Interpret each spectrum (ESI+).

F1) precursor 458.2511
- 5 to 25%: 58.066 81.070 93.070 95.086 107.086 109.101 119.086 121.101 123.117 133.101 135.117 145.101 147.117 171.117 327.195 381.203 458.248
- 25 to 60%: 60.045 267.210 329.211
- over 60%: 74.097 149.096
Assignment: Composition C24H37NNaO6+; not identified further. Another ion of the same compound would help confirm this. Elutes at 7.5 min.
Peak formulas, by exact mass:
  458.248: C24H37NNaO6+ (precursor)
  381.203: C22H30NaO4+ (C2H7NO2 lost)
  329.211: C21H29O3+
  149.096: C10H13O+
  119.086: C9H11+
  109.101: C8H13+
  107.086: C8H11+
  95.086: C7H11+
  93.070: C7H9+
  81.070: C6H9+
  74.097: C4H12N+
  60.045: C2H6NO+
  58.066: C3H8N+

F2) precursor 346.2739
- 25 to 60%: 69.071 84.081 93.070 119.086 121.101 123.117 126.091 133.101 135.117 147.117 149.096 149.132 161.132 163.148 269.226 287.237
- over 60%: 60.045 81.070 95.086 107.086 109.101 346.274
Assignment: Composition C22H36NO2+; not identified further. Class: Prenol lipids. Elutes at 7.5 min.
Peak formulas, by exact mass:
  346.274: C22H36NO2+ (precursor)
  287.237: C20H31O+ (C2H5NO lost)
  269.226: C20H29+ (C2H7NO2 lost)
  163.148: C12H19+
  149.096: C10H13O+
  126.091: C7H12NO+
  119.086: C9H11+
  109.101: C8H13+
  107.086: C8H11+
  95.086: C7H11+
  93.070: C7H9+
  84.081: C5H10N+
  81.070: C6H9+
  69.071: C5H9+
  60.045: C2H6NO+

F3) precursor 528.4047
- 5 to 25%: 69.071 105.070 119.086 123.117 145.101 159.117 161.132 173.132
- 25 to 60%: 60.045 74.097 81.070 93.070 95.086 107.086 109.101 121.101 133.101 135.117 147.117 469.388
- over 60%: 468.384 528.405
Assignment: Tentative composition C33H54NO4+. Elutes at 7.5 min.
Peak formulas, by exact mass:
  528.405: C33H54NO4+ (precursor)
  468.384: C31H50NO2+ (C2H4O2 lost)
  119.086: C9H11+
  109.101: C8H13+
  107.086: C8H11+
  105.070: C8H9+
  95.086: C7H11+
  93.070: C7H9+
  81.070: C6H9+
  74.097: C4H12N+
  69.071: C5H9+
  60.045: C2H6NO+

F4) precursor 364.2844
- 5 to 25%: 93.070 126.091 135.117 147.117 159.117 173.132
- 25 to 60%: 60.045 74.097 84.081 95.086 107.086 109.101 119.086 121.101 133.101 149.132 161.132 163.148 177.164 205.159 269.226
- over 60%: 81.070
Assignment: Composition C22H38NO3+; not identified further. Elutes at 7.5 min.
Peak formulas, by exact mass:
  269.226: C20H29+ (C2H9NO3 lost)
  205.159: C14H21O+
  177.164: C13H21+
  163.148: C12H19+
  126.091: C7H12NO+
  119.086: C9H11+
  109.101: C8H13+
  107.086: C8H11+
  95.086: C7H11+
  93.070: C7H9+
  84.081: C5H10N+
  81.070: C6H9+
  74.097: C4H12N+
  60.045: C2H6NO+

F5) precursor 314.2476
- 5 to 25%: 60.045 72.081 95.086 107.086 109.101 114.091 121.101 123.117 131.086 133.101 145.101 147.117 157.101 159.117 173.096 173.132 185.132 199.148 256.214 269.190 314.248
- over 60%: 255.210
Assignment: Composition C21H32NO+; not identified further. Elutes at 7.5 min.
Peak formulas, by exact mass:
  314.248: C21H32NO+ (precursor)
  269.190: C19H25O+ (C2H7N lost)
  255.210: C19H27+ (C2H5NO lost)
  199.148: C15H19+
  173.096: C12H13O+
  114.091: C6H12NO+
  109.101: C8H13+
  107.086: C8H11+
  95.086: C7H11+
  72.081: C4H10N+
  60.045: C2H6NO+

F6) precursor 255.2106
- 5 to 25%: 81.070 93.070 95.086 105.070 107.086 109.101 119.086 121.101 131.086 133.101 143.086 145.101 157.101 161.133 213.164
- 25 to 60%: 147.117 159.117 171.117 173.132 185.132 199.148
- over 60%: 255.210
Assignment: Composition C19H27+; not identified further. Co-elutes with F5, which gives this ion as a fragment: possibly formed in the source. Elutes at 7.5 min.
Peak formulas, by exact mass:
  255.210: C19H27+ (precursor)
  213.164: C16H21+ (C3H6 lost)
  199.148: C15H19+ (C4H8 lost)
  143.086: C11H11+
  119.086: C9H11+
  109.101: C8H13+
  107.086: C8H11+
  105.070: C8H9+
  95.086: C7H11+
  93.070: C7H9+
  81.070: C6H9+

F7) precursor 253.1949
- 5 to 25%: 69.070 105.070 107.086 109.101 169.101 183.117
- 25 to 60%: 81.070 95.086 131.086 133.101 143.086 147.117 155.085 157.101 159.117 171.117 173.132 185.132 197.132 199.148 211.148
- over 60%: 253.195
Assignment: Composition C19H25+; not identified further. Elutes at 7.5 min.
Peak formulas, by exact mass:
  253.195: C19H25+ (precursor)
  211.148: C16H19+ (C3H6 lost)
  199.148: C15H19+ (C4H6 lost)
  197.132: C15H17+ (C4H8 lost)
  183.117: C14H15+ (C5H10 lost)
  169.101: C13H13+ (C6H12 lost)
  155.085: C12H11+ (C7H14 lost)
  143.086: C11H11+
  109.101: C8H13+
  107.086: C8H11+
  105.070: C8H9+
  95.086: C7H11+
  81.070: C6H9+
  69.070: C5H9+

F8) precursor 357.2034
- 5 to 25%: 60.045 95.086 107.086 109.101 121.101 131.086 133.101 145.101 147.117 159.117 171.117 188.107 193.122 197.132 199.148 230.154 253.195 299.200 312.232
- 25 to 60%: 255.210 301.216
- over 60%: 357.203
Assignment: C20H30NaO4+; most likely C20H30O4 as [M+Na]+. No structure assigned. Elutes at 7.5 min.
Peak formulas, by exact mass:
  357.203: C20H30NaO4+ (precursor)
  255.210: C19H27+
  253.195: C19H25+
  199.148: C15H19+
  197.132: C15H17+
  193.122: C12H17O2+
  109.101: C8H13+
  107.086: C8H11+
  95.086: C7H11+

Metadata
Source given for the study: environmental samples
MS platform: Q Exactive HF
Preparation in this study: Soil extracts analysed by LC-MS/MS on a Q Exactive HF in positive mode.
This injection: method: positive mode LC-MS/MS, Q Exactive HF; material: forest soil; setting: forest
Project: Tuebingen Forest Soil Meta-Metabolome
